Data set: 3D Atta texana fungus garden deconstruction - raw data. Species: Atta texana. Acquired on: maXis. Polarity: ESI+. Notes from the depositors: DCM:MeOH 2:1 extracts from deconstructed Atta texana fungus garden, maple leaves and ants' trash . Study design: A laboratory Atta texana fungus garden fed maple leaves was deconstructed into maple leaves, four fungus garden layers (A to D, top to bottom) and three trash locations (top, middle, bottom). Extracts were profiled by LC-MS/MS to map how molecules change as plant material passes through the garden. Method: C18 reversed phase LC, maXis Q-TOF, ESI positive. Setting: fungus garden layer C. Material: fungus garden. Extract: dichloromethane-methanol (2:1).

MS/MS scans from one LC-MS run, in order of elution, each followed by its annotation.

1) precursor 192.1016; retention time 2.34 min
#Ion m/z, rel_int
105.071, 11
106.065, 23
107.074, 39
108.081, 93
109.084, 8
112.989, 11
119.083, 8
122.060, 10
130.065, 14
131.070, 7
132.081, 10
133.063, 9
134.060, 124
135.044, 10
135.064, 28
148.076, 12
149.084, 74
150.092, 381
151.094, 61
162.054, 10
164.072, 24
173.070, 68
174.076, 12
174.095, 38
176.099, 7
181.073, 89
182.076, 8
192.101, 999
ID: Ion formula C11H14NO2+; adduct and structure open.
Assigned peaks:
  106.065: C7H8N+
  107.074: C7H9N+•
  108.081: C7H10N+
  134.060: C8H8NO+
  149.084: C9H11NO+•
  150.092: C9H12NO+
  192.101: C11H14NO2+ (precursor)

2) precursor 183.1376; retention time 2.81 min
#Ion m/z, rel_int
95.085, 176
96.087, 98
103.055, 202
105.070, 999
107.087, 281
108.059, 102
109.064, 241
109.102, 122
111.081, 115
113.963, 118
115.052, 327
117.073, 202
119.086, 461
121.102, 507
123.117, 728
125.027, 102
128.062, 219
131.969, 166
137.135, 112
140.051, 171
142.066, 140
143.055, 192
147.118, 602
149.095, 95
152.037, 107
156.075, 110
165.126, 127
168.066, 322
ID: Ion formula C11H19O2+; adduct and structure open.
Assigned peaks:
  95.085: C7H11+
  103.055: C8H7+
  105.070: C8H9+
  109.064: C7H9O+
  111.081: C7H11O+
  119.086: C9H11+
  121.102: C9H13+
  123.117: C9H15+
  147.118: C11H15+
  149.095: C10H13O+
  165.126: C11H17O+
Chance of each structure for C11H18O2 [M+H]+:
  6-(3-hexenyl)tetrahydro-2H-pyran-2-one, CCC=CCCC1CCCC(=O)O1 (0.24)
  4-hydroxy-3a,7a-dimethyl-2,3,4,5,6,7-hexahydroinden-1-one, CC12CCCC(O)C1(C)CCC2=O (0.10)
  4,7-dimethyl-3,4,4a,5,6,7,8,8a-octahydrochromen-2-one, CC1CCC2C(C)CC(=O)OC2C1 (0.10)
  5-[(E)-hept-4-enyl]oxolan-2-one, CCC=CCCCC1CCC(=O)O1 (0.07)
  not listed (0.49)

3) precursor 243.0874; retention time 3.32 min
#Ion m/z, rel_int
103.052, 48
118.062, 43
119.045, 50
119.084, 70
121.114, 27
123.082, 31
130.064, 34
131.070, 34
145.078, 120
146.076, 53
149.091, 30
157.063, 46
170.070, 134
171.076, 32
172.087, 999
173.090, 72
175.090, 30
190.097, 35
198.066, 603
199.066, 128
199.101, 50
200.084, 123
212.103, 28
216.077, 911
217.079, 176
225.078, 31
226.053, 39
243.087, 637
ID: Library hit: lumichrome; C12H10N4O2; [M+H]+; Cc1cc2nc3nc(O)nc(O)c3nc2cc1C.
Assigned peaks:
  130.064: C9H8N+
  172.087: C10H10N3+
  198.066: C11H8N3O+
  216.077: C11H10N3O2+
  243.087: C12H11N4O2+ (precursor)

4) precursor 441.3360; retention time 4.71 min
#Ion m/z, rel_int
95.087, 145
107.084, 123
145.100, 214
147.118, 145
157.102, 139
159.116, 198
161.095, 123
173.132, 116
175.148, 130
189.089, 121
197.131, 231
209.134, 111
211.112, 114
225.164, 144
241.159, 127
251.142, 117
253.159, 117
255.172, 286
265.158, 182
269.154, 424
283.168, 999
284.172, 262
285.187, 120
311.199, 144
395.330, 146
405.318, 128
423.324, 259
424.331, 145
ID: Ion formula C29H45O3+; adduct and structure open.
Assigned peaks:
  159.116: C12H15+
  161.095: C11H13O+
  173.132: C13H17+
  175.148: C13H19+
  197.131: C15H17+
  211.112: C15H15O+
  225.164: C17H21+
  241.159: C17H21O+
  253.159: C18H21O+
  269.154: C18H21O2+
  283.168: C19H23O2+
  311.199: C21H27O2+
  395.330: C28H43O+
  423.324: C29H43O2+

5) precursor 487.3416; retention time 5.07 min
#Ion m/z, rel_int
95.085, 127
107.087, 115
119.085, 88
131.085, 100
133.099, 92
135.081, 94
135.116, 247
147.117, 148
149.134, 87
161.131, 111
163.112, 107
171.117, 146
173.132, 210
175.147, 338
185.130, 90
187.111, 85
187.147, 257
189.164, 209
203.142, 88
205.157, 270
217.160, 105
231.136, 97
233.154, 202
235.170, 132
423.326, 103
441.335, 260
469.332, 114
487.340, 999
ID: Ion C30H47O5+, likely [M+H]+ of C30H46O5; structure open.
Assigned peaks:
  95.085: C7H11+
  119.085: C9H11+
  131.085: C10H11+
  135.116: C10H15+
  147.117: C11H15+
  163.112: C11H15O+
  171.117: C13H15+
  173.132: C13H17+
  175.147: C13H19+
  187.111: C13H15O+
  187.147: C14H19+
  189.164: C14H21+
  233.154: C15H21O2+
  235.170: C15H23O2+
  423.326: C29H43O2+
  441.335: C29H45O3+
  469.332: C30H45O4+
  487.340: C30H47O5+ (precursor)

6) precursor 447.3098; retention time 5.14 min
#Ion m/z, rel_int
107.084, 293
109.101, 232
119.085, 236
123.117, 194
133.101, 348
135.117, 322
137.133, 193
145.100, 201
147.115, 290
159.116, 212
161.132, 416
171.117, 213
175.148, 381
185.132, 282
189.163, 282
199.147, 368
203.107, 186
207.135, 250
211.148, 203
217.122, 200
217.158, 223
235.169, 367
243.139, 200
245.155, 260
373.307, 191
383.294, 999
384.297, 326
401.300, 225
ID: Ion formula C27H43O5+; adduct and structure open.
Assigned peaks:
  109.101: C8H13+
  119.085: C9H11+
  123.117: C9H15+
  133.101: C10H13+
  135.117: C10H15+
  137.133: C10H17+
  145.100: C11H13+
  161.132: C12H17+
  171.117: C13H15+
  175.148: C13H19+
  185.132: C14H17+
  189.163: C14H21+
  199.147: C15H19+
  203.107: C13H15O2+
  211.148: C16H19+
  217.122: C14H17O2+
  217.158: C15H21O+
  235.169: C15H23O2+
  243.139: C16H19O2+
  383.294: C26H39O2+

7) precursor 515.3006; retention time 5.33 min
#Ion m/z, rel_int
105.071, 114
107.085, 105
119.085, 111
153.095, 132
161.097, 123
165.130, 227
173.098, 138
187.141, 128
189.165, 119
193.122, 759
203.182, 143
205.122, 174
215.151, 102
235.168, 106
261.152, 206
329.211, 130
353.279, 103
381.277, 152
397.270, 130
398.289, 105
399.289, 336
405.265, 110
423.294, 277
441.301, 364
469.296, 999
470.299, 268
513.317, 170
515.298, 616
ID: Ion formula C30H43O7+; adduct and structure open.
Assigned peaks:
  105.071: C8H9+
  107.085: C8H11+
  119.085: C9H11+
  193.122: C12H17O2+
  205.122: C13H17O2+
  235.168: C15H23O2+
  329.211: C21H29O3+
  381.277: C26H37O2+
  399.289: C26H39O3+
  405.265: C24H37O5+
  441.301: C28H41O4+
  469.296: C29H41O5+
  515.298: C30H43O7+ (precursor)

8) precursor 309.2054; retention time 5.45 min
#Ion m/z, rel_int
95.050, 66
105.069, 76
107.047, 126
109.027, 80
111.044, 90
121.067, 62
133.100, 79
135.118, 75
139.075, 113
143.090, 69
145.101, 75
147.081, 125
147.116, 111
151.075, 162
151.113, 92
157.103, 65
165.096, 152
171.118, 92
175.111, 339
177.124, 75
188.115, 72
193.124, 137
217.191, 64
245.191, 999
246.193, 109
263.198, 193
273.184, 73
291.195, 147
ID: Ion formula C18H29O4+; adduct and structure open.
Assigned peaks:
  95.050: C6H7O+
  105.069: C8H9+
  111.044: C6H7O2+
  139.075: C8H11O2+
  145.101: C11H13+
  147.081: C10H11O+
  147.116: C11H15+
  151.075: C9H11O2+
  175.111: C12H15O+
  245.191: C17H25O+
  273.184: C18H25O2+
  291.195: C18H27O3+
